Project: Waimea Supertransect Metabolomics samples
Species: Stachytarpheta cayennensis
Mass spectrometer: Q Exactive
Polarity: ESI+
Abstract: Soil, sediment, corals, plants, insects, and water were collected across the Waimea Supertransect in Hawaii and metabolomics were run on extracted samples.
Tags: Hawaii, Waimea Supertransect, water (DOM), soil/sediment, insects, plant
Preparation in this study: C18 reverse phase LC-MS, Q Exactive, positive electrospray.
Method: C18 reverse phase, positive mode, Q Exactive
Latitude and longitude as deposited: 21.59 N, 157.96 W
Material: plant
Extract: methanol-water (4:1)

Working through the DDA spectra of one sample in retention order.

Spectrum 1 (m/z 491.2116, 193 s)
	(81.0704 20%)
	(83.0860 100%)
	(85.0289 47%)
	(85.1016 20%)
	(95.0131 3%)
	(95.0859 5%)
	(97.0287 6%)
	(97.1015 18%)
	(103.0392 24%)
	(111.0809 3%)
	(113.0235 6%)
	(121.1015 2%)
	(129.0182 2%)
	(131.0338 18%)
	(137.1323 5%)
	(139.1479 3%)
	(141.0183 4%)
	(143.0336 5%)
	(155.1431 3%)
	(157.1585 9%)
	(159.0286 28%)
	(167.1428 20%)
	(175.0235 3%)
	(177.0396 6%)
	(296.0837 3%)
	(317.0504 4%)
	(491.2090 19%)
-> Ion formula probably C22H35O12+. Estimated probability 0.80.
Peak formulas, by exact mass: m/z 81.0704 C6H9+ | m/z 83.0860 C6H11+ | m/z 85.0289 C4H5O2+ | m/z 85.1016 C6H13+ | m/z 95.0859 C7H11+ | m/z 97.0287 C5H5O2+ | m/z 97.1015 C7H13+ | m/z 103.0392 C4H7O3+ | m/z 113.0235 C5H5O3+ | m/z 131.0338 C5H7O4+ | m/z 137.1323 C10H17+ | m/z 141.0183 C6H5O4+ | m/z 143.0336 C6H7O4+ | m/z 157.1585 C10H21O+ | m/z 159.0286 C6H7O5+ | m/z 167.1428 C11H19O+ | m/z 177.0396 C6H9O6+ | m/z 491.2090 precursor

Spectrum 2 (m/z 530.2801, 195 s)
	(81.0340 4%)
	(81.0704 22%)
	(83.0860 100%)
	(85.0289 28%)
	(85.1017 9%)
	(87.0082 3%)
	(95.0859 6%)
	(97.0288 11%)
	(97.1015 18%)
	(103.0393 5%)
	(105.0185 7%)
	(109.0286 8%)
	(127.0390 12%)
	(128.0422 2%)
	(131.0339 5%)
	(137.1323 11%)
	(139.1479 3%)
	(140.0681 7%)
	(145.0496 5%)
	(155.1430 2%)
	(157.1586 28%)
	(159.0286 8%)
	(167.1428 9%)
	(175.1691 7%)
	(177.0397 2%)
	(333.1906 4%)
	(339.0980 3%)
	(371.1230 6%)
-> C22H44NO13+; most likely C22H40O13 as [M+NH4]+. No structure assigned. Class: Fatty Acyls. Estimated probability 0.93.
Peak formulas, by exact mass: m/z 81.0340 C5H5O+ | m/z 81.0704 C6H9+ | m/z 83.0860 C6H11+ | m/z 85.0289 C4H5O2+ | m/z 85.1017 C6H13+ | m/z 95.0859 C7H11+ | m/z 97.0288 C5H5O2+ | m/z 97.1015 C7H13+ | m/z 103.0393 C4H7O3+ | m/z 105.0185 C3H5O4+ | m/z 109.0286 C6H5O2+ | m/z 127.0390 C6H7O3+ | m/z 131.0339 C5H7O4+ | m/z 137.1323 C10H17+ | m/z 145.0496 C6H9O4+ | m/z 157.1586 C10H21O+ | m/z 159.0286 C6H7O5+ | m/z 167.1428 C11H19O+ | m/z 175.1691 C10H23O2+

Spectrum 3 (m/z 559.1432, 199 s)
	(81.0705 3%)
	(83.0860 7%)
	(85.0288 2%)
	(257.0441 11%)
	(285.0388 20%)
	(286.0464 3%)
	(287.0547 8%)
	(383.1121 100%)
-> Composition C27H27O13+; not identified further. Estimated probability 0.96.
Peak formulas, by exact mass: m/z 83.0860 C6H11+ | m/z 257.0441 C14H9O5+ | m/z 285.0388 C15H9O6+ | m/z 287.0547 C15H11O6+ | m/z 383.1121 C21H19O7+

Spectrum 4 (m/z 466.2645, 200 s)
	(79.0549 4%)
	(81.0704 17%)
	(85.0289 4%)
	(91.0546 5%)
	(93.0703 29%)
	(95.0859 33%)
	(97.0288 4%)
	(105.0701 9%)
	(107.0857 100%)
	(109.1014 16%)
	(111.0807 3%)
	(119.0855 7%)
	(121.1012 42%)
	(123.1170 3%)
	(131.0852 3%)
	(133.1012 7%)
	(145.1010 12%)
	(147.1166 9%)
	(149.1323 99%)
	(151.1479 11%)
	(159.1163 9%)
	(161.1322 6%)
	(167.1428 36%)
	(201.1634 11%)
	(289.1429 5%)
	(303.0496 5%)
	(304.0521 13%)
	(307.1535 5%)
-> C21H40NO10+; most likely C21H36O10 as [M+NH4]+. No structure assigned. Estimated probability 0.99.
Peak formulas, by exact mass: m/z 81.0704 C6H9+ | m/z 85.0289 C4H5O2+ | m/z 91.0546 C7H7+ | m/z 93.0703 C7H9+ | m/z 95.0859 C7H11+ | m/z 105.0701 C8H9+ | m/z 107.0857 C8H11+ | m/z 109.1014 C8H13+ | m/z 119.0855 C9H11+ | m/z 121.1012 C9H13+ | m/z 133.1012 C10H13+ | m/z 145.1010 C11H13+ | m/z 147.1166 C11H15+ | m/z 149.1323 C11H17+ | m/z 151.1479 C11H19+ | m/z 159.1163 C12H15+ | m/z 161.1322 C12H17+ | m/z 167.1428 C11H19O+ | m/z 201.1634 C15H21+

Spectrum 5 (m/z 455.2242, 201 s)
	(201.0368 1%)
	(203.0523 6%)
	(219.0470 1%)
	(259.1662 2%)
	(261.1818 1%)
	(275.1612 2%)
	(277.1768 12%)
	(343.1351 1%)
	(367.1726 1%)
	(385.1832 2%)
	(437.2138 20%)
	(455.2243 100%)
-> C21H36NaO9+; most likely C21H36O9 as [M+Na]+. No structure assigned. Estimated probability 0.99.
Peak formulas, by exact mass: m/z 201.0368 C6H10NaO6+ | m/z 203.0523 C6H12NaO6+ | m/z 219.0470 C6H12NaO7+ | m/z 259.1662 C15H24NaO2+ | m/z 261.1818 C15H26NaO2+ | m/z 275.1612 C15H24NaO3+ | m/z 277.1768 C15H26NaO3+ | m/z 367.1726 C17H28NaO7+ (C4H8O2 lost) | m/z 385.1832 C17H30NaO8+ (C4H6O lost) | m/z 437.2138 C21H34NaO8+ (H2O lost) | m/z 455.2243 precursor

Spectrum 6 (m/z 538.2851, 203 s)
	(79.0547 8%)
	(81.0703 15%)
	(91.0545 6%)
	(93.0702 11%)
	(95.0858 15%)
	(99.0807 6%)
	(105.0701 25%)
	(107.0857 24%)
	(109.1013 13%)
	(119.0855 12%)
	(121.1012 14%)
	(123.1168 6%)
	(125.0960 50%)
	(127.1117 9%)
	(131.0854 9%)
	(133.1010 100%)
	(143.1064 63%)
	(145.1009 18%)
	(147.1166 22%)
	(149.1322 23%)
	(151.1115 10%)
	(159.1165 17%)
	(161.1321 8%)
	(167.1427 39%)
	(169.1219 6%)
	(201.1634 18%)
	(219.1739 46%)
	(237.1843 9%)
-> C24H44NO12+; most likely C24H40O12 as [M+NH4]+. No structure assigned. Estimated probability 0.83.
Peak formulas, by exact mass: m/z 79.0547 C6H7+ | m/z 81.0703 C6H9+ | m/z 91.0545 C7H7+ | m/z 93.0702 C7H9+ | m/z 95.0858 C7H11+ | m/z 99.0807 C6H11O+ | m/z 105.0701 C8H9+ | m/z 107.0857 C8H11+ | m/z 109.1013 C8H13+ | m/z 119.0855 C9H11+ | m/z 121.1012 C9H13+ | m/z 123.1168 C9H15+ | m/z 125.0960 C8H13O+ | m/z 127.1117 C8H15O+ | m/z 131.0854 C10H11+ | m/z 133.1010 C10H13+ | m/z 143.1064 C8H15O2+ | m/z 145.1009 C11H13+ | m/z 147.1166 C11H15+ | m/z 149.1322 C11H17+ | m/z 151.1115 C10H15O+ | m/z 159.1165 C12H15+ | m/z 161.1321 C12H17+ | m/z 167.1427 C11H19O+ | m/z 169.1219 C10H17O2+ | m/z 201.1634 C15H21+ | m/z 219.1739 C15H23O+ | m/z 237.1843 C15H25O2+

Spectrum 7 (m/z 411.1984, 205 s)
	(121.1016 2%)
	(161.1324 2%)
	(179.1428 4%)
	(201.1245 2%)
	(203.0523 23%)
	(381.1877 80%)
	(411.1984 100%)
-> C19H32NaO8+; most likely C19H32O8 as [M+Na]+. No structure assigned. Estimated probability 0.97.
Peak formulas, by exact mass: m/z 179.1428 C12H19O+ | m/z 203.0523 C6H12NaO6+ | m/z 381.1877 C18H30NaO7+ (CH2O lost) | m/z 411.1984 precursor

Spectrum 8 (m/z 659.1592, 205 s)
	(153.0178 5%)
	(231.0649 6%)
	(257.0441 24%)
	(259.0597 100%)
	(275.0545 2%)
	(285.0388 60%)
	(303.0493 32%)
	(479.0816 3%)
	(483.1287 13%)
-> C31H31O16+ fits the precursor and fragments; [M+H]+ of C31H30O16. Structure not assigned.
Peak formulas, by exact mass: m/z 153.0178 C7H5O4+ | m/z 231.0649 C13H11O4+ | m/z 257.0441 C14H9O5+ | m/z 259.0597 C14H11O5+ | m/z 285.0388 C15H9O6+ | m/z 303.0493 C15H11O7+ | m/z 483.1287 C25H23O10+

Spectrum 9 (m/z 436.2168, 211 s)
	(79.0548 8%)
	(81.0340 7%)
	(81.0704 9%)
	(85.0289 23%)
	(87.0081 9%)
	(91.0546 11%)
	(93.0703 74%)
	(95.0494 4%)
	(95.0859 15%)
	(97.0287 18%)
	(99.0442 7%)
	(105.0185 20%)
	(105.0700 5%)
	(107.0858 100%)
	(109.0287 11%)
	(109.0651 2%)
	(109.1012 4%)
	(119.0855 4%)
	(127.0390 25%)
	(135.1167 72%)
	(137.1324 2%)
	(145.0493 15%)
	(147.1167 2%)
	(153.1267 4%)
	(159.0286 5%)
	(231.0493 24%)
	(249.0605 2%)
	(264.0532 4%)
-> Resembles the [M+NH4]+ spectrum of 2-(hydroxymethyl)-6-[4-(hydroxymethyl)-1-propan-2-ylcyclohex-3-en-1-yl]oxyoxane-3,4,5-triol (CC(C)C1(OC2OC(CO)C(O)C(O)C2O)CC=C(CO)CC1, m/z 350.2173); the precursor differs by +C3H2O3. Likely C19H30O10, observed as [M+NH4]+. The link is tentative.
Peak formulas, by exact mass: m/z 79.0548 C6H7+ | m/z 81.0340 C5H5O+ | m/z 81.0704 C6H9+ | m/z 85.0289 C4H5O2+ | m/z 91.0546 C7H7+ | m/z 93.0703 C7H9+ | m/z 95.0494 C6H7O+ | m/z 95.0859 C7H11+ | m/z 97.0287 C5H5O2+ | m/z 105.0700 C8H9+ | m/z 107.0858 C8H11+ | m/z 109.1012 C8H13+ | m/z 119.0855 C9H11+ | m/z 127.0390 C6H7O3+ | m/z 135.1167 C10H15+ | m/z 145.0493 C6H9O4+ | m/z 153.1267 C10H17O+ | m/z 231.0493 C9H11O7+ | m/z 249.0605 C9H13O8+

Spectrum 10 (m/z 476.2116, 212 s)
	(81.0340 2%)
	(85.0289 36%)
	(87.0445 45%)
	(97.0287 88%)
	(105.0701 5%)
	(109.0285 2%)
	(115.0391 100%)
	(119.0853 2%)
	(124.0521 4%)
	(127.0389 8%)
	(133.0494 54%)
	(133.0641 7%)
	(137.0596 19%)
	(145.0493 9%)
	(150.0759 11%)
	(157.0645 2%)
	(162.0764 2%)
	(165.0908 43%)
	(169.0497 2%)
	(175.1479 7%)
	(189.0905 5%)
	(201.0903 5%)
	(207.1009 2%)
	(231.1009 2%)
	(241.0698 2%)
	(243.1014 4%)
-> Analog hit: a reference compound | CC(C)=CCc1cc(OC2OC(COC3OCC(O)(CO)C3O)C(O)C(O)C2O)ccc1O | [M+NH4]+ | delta -14.0157 | -CH2. So [M+NH4]+ of C21H30O11. The link is tentative.
Peak formulas, by exact mass: m/z 85.0289 C4H5O2+ | m/z 87.0445 C4H7O2+ | m/z 97.0287 C5H5O2+ | m/z 109.0285 C6H5O2+ | m/z 115.0391 C5H7O3+ | m/z 127.0389 C6H7O3+ | m/z 133.0494 C5H9O4+ | m/z 137.0596 C8H9O2+ | m/z 145.0493 C6H9O4+ | m/z 150.0759 C5H12NO4+ | m/z 162.0764 C6H12NO4+ | m/z 165.0908 C10H13O2+ | m/z 169.0497 C8H9O4+ | m/z 189.0905 C12H13O2+ | m/z 207.1009 C12H15O3+ | m/z 231.1009 C14H15O3+ | m/z 243.1014 C15H15O3+

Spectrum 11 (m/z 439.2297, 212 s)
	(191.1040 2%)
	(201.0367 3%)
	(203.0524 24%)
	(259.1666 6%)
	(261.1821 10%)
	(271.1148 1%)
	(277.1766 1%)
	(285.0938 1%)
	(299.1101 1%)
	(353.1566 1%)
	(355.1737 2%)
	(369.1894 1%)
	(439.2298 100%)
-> C21H36NaO8+; most likely C21H36O8 as [M+Na]+. No structure assigned. Class: Prenol lipids. Estimated probability 0.99.
Peak formulas, by exact mass: m/z 191.1040 C10H16NaO2+ | m/z 201.0367 C6H10NaO6+ | m/z 203.0524 C6H12NaO6+ | m/z 259.1666 C15H24NaO2+ | m/z 261.1821 C15H26NaO2+ | m/z 285.0938 C11H18NaO7+ | m/z 355.1737 C16H28NaO7+ (C5H8O lost) | m/z 439.2298 precursor

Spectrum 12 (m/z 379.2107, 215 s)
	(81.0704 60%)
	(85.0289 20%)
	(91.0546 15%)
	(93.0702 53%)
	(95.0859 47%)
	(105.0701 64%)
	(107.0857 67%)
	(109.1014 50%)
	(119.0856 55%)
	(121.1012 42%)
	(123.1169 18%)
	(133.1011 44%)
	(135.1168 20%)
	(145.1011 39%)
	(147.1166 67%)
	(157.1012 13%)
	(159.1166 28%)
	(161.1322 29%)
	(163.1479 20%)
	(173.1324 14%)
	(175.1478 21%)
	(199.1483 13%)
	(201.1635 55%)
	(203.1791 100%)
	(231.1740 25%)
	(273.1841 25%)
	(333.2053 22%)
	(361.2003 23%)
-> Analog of 3-HYDROXY-4-(SUCCIN-2-YL)-CARYOLANE delta-LACTONE (CC12CCC3C(CC3(C)C)C3(C1)OC(=O)CC(C(=O)O)C3CC2); mass difference +58.0055, +C2H2O2. Likely C21H30O6, observed as [M+H]+. The formula is firmer than the structure.
Peak formulas, by exact mass: m/z 81.0704 C6H9+ | m/z 93.0702 C7H9+ | m/z 95.0859 C7H11+ | m/z 105.0701 C8H9+ | m/z 107.0857 C8H11+ | m/z 109.1014 C8H13+ | m/z 119.0856 C9H11+ | m/z 121.1012 C9H13+ | m/z 123.1169 C9H15+ | m/z 133.1011 C10H13+ | m/z 135.1168 C10H15+ | m/z 145.1011 C11H13+ | m/z 147.1166 C11H15+ | m/z 157.1012 C12H13+ | m/z 159.1166 C12H15+ | m/z 161.1322 C12H17+ | m/z 173.1324 C13H17+ | m/z 175.1478 C13H19+ | m/z 201.1635 C15H21+ | m/z 203.1791 C15H23+ | m/z 333.2053 C20H29O4+ (CH2O2 lost) | m/z 361.2003 C21H29O5+ (H2O lost)

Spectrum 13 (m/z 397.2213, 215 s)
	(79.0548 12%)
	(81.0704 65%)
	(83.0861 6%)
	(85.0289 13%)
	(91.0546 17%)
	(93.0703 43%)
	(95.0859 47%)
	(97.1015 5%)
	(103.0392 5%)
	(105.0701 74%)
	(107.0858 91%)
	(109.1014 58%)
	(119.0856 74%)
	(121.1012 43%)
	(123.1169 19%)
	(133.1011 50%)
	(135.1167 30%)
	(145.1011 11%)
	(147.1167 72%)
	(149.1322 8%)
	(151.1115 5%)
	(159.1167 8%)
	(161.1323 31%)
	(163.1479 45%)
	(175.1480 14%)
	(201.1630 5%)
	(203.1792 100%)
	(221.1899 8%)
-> Composition C21H33O7+; not identified further. Estimated probability 1.00.
Peak formulas, by exact mass: m/z 79.0548 C6H7+ | m/z 81.0704 C6H9+ | m/z 83.0861 C6H11+ | m/z 85.0289 C4H5O2+ | m/z 91.0546 C7H7+ | m/z 93.0703 C7H9+ | m/z 95.0859 C7H11+ | m/z 97.1015 C7H13+ | m/z 103.0392 C4H7O3+ | m/z 105.0701 C8H9+ | m/z 107.0858 C8H11+ | m/z 109.1014 C8H13+ | m/z 119.0856 C9H11+ | m/z 121.1012 C9H13+ | m/z 123.1169 C9H15+ | m/z 133.1011 C10H13+ | m/z 135.1167 C10H15+ | m/z 145.1011 C11H13+ | m/z 147.1167 C11H15+ | m/z 149.1322 C11H17+ | m/z 151.1115 C10H15O+ | m/z 159.1167 C12H15+ | m/z 161.1323 C12H17+ | m/z 163.1479 C12H19+ | m/z 175.1480 C13H19+ | m/z 201.1630 C15H21+ | m/z 203.1792 C15H23+ | m/z 221.1899 C15H25O+

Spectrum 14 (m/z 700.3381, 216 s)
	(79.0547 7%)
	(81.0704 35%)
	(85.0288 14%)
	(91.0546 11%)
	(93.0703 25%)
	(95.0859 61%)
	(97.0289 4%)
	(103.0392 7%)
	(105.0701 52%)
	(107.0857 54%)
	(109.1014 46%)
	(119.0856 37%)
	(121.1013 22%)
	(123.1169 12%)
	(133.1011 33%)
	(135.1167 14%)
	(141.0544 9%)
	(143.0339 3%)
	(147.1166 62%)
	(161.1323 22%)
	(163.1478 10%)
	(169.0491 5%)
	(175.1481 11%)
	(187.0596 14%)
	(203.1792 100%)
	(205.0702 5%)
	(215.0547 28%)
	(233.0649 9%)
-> Formula only (level 4): ion C30H54NO17+; adduct uncertain.
Peak formulas, by exact mass: m/z 79.0547 C6H7+ | m/z 81.0704 C6H9+ | m/z 85.0288 C4H5O2+ | m/z 91.0546 C7H7+ | m/z 93.0703 C7H9+ | m/z 95.0859 C7H11+ | m/z 103.0392 C4H7O3+ | m/z 105.0701 C8H9+ | m/z 107.0857 C8H11+ | m/z 109.1014 C8H13+ | m/z 119.0856 C9H11+ | m/z 121.1013 C9H13+ | m/z 123.1169 C9H15+ | m/z 133.1011 C10H13+ | m/z 135.1167 C10H15+ | m/z 141.0544 C7H9O3+ | m/z 147.1166 C11H15+ | m/z 161.1323 C12H17+ | m/z 163.1478 C12H19+ | m/z 169.0491 C8H9O4+ | m/z 175.1481 C13H19+ | m/z 187.0596 C8H11O5+ | m/z 203.1792 C15H23+ | m/z 205.0702 C8H13O6+ | m/z 215.0547 C9H11O6+ | m/z 233.0649 C9H13O7+

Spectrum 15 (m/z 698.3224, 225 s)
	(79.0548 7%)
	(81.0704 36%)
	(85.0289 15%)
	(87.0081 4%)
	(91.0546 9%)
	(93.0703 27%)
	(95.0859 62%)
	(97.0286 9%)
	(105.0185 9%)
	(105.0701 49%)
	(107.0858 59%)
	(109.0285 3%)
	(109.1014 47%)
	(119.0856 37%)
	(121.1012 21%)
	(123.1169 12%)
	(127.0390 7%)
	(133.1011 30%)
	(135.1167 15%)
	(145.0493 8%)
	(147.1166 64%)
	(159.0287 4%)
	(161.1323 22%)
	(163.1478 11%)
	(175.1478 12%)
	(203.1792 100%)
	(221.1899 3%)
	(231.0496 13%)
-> C30H52NO17+; most likely C30H48O17 as [M+NH4]+. No structure assigned. Estimated probability 0.74.
Peak formulas, by exact mass: m/z 79.0548 C6H7+ | m/z 81.0704 C6H9+ | m/z 85.0289 C4H5O2+ | m/z 91.0546 C7H7+ | m/z 93.0703 C7H9+ | m/z 95.0859 C7H11+ | m/z 97.0286 C5H5O2+ | m/z 105.0185 C3H5O4+ | m/z 105.0701 C8H9+ | m/z 107.0858 C8H11+ | m/z 109.1014 C8H13+ | m/z 119.0856 C9H11+ | m/z 121.1012 C9H13+ | m/z 123.1169 C9H15+ | m/z 127.0390 C6H7O3+ | m/z 133.1011 C10H13+ | m/z 135.1167 C10H15+ | m/z 145.0493 C6H9O4+ | m/z 147.1166 C11H15+ | m/z 159.0287 C6H7O5+ | m/z 161.1323 C12H17+ | m/z 163.1478 C12H19+ | m/z 175.1478 C13H19+ | m/z 203.1792 C15H23+ | m/z 231.0496 C9H11O7+

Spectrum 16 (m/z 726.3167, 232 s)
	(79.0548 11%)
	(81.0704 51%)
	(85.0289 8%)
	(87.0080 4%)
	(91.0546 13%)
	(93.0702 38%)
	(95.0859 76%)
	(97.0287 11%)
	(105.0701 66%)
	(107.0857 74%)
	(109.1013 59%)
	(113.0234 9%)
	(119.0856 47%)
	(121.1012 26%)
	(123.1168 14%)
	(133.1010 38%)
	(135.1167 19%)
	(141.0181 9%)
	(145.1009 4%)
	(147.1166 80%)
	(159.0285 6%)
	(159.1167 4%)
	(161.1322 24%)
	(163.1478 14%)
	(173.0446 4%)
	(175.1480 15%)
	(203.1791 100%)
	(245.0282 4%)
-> Level 4: C31H48O18 | [M+NH4]+.
Peak formulas, by exact mass: m/z 79.0548 C6H7+ | m/z 81.0704 C6H9+ | m/z 85.0289 C4H5O2+ | m/z 87.0080 C3H3O3+ | m/z 91.0546 C7H7+ | m/z 93.0702 C7H9+ | m/z 95.0859 C7H11+ | m/z 97.0287 C5H5O2+ | m/z 105.0701 C8H9+ | m/z 107.0857 C8H11+ | m/z 109.1013 C8H13+ | m/z 113.0234 C5H5O3+ | m/z 119.0856 C9H11+ | m/z 121.1012 C9H13+ | m/z 123.1168 C9H15+ | m/z 133.1010 C10H13+ | m/z 135.1167 C10H15+ | m/z 141.0181 C6H5O4+ | m/z 147.1166 C11H15+ | m/z 159.0285 C6H7O5+ | m/z 161.1322 C12H17+ | m/z 163.1478 C12H19+ | m/z 173.0446 C7H9O5+ | m/z 175.1480 C13H19+ | m/z 203.1791 C15H23+

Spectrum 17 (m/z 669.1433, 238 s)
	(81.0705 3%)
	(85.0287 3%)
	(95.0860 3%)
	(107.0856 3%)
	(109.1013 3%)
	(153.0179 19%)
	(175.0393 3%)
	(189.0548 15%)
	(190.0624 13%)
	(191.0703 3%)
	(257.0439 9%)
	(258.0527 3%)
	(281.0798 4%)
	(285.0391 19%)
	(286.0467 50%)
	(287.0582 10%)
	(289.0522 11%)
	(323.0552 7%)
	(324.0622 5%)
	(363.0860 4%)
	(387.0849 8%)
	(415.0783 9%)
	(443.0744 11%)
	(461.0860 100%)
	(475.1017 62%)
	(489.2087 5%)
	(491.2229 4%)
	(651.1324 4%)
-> Unknown.

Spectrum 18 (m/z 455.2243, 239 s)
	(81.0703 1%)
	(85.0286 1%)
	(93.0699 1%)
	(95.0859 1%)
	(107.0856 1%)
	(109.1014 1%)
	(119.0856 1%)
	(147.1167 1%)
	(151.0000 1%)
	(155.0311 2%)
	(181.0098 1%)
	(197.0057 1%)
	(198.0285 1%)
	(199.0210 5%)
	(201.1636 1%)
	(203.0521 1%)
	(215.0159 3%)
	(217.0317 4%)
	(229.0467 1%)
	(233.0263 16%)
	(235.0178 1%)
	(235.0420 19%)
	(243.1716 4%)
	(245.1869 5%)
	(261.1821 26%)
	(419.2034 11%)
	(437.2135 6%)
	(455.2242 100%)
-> C21H36NaO9+; most likely C21H36O9 as [M+Na]+. No structure assigned. Estimated probability 0.97.
Peak formulas, by exact mass: m/z 151.0000 C5H4NaO4+ | m/z 155.0311 C5H8NaO4+ | m/z 197.0057 C6H6NaO6+ | m/z 199.0210 C6H8NaO6+ | m/z 215.0159 C6H8NaO7+ | m/z 217.0317 C6H10NaO7+ | m/z 233.0263 C6H10NaO8+ | m/z 235.0420 C6H12NaO8+ | m/z 243.1716 C15H24NaO+ | m/z 245.1869 C15H26NaO+ | m/z 261.1821 C15H26NaO2+ | m/z 455.2242 precursor

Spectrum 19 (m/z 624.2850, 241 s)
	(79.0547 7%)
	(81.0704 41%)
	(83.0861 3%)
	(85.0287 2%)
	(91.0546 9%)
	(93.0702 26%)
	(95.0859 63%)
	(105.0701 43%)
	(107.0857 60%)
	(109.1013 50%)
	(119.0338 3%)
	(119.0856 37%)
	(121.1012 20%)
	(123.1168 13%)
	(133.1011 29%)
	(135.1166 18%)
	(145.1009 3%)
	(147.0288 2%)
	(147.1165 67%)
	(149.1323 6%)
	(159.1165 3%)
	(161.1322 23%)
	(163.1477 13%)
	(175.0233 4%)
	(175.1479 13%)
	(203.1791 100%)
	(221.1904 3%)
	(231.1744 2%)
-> C27H46NO15+; most likely C27H42O15 as [M+NH4]+. No structure assigned. Estimated probability 0.78.
Peak formulas, by exact mass: m/z 79.0547 C6H7+ | m/z 81.0704 C6H9+ | m/z 91.0546 C7H7+ | m/z 93.0702 C7H9+ | m/z 95.0859 C7H11+ | m/z 105.0701 C8H9+ | m/z 107.0857 C8H11+ | m/z 109.1013 C8H13+ | m/z 119.0856 C9H11+ | m/z 121.1012 C9H13+ | m/z 123.1168 C9H15+ | m/z 133.1011 C10H13+ | m/z 135.1166 C10H15+ | m/z 147.1165 C11H15+ | m/z 149.1323 C11H17+ | m/z 161.1322 C12H17+ | m/z 163.1477 C12H19+ | m/z 175.1479 C13H19+ | m/z 203.1791 C15H23+

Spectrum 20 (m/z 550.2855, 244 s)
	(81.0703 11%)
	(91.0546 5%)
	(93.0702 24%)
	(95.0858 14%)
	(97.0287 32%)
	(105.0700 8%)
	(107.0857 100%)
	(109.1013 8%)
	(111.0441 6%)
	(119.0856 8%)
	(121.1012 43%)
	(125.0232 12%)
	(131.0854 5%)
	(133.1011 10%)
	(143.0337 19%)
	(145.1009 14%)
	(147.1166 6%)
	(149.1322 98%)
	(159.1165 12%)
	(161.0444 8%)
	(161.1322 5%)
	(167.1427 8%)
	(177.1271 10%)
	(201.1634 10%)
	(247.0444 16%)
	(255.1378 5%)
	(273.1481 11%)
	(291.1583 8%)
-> C25H44NO12+; most likely C25H40O12 as [M+NH4]+. No structure assigned. Estimated probability 0.94.
Peak formulas, by exact mass: m/z 81.0703 C6H9+ | m/z 91.0546 C7H7+ | m/z 93.0702 C7H9+ | m/z 95.0858 C7H11+ | m/z 97.0287 C5H5O2+ | m/z 105.0700 C8H9+ | m/z 107.0857 C8H11+ | m/z 109.1013 C8H13+ | m/z 111.0441 C6H7O2+ | m/z 119.0856 C9H11+ | m/z 121.1012 C9H13+ | m/z 125.0232 C6H5O3+ | m/z 131.0854 C10H11+ | m/z 133.1011 C10H13+ | m/z 143.0337 C6H7O4+ | m/z 145.1009 C11H13+ | m/z 147.1166 C11H15+ | m/z 149.1322 C11H17+ | m/z 159.1165 C12H15+ | m/z 161.0444 C6H9O5+ | m/z 161.1322 C12H17+ | m/z 167.1427 C11H19O+ | m/z 177.1271 C12H17O+ | m/z 201.1634 C15H21+ | m/z 247.0444 C9H11O8+ | m/z 255.1378 C17H19O2+ | m/z 273.1481 C17H21O3+

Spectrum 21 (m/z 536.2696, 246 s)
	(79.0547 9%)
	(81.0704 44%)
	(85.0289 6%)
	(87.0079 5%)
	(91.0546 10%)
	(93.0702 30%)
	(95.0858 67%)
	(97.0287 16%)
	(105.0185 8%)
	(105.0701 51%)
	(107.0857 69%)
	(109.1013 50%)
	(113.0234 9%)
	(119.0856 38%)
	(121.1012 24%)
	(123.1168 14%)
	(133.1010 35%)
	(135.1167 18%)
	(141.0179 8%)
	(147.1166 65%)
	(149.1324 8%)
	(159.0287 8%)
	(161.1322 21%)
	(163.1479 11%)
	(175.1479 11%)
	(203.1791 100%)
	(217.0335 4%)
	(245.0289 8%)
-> C24H42NO12+; most likely C24H38O12 as [M+NH4]+. No structure assigned. Estimated probability 0.92.
Peak formulas, by exact mass: m/z 79.0547 C6H7+ | m/z 81.0704 C6H9+ | m/z 85.0289 C4H5O2+ | m/z 87.0079 C3H3O3+ | m/z 91.0546 C7H7+ | m/z 93.0702 C7H9+ | m/z 95.0858 C7H11+ | m/z 97.0287 C5H5O2+ | m/z 105.0185 C3H5O4+ | m/z 105.0701 C8H9+ | m/z 107.0857 C8H11+ | m/z 109.1013 C8H13+ | m/z 113.0234 C5H5O3+ | m/z 119.0856 C9H11+ | m/z 121.1012 C9H13+ | m/z 123.1168 C9H15+ | m/z 133.1010 C10H13+ | m/z 135.1167 C10H15+ | m/z 141.0179 C6H5O4+ | m/z 147.1166 C11H15+ | m/z 149.1324 C11H17+ | m/z 159.0287 C6H7O5+ | m/z 161.1322 C12H17+ | m/z 163.1479 C12H19+ | m/z 175.1479 C13H19+ | m/z 203.1791 C15H23+ | m/z 245.0289 C9H9O8+

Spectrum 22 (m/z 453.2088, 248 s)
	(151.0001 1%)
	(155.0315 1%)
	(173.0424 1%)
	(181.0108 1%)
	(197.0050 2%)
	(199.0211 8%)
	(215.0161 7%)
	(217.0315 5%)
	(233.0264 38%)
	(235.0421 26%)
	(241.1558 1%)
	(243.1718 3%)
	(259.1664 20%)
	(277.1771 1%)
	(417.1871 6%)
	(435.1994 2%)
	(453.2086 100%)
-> C21H34NaO9+; most likely C21H34O9 as [M+Na]+. No structure assigned. Estimated probability 0.98.
Peak formulas, by exact mass: m/z 197.0050 C6H6NaO6+ | m/z 199.0211 C6H8NaO6+ | m/z 215.0161 C6H8NaO7+ | m/z 217.0315 C6H10NaO7+ | m/z 233.0264 C6H10NaO8+ | m/z 235.0421 C6H12NaO8+ | m/z 243.1718 C15H24NaO+ | m/z 259.1664 C15H24NaO2+ | m/z 435.1994 C21H32NaO8+ (H2O lost) | m/z 453.2086 precursor
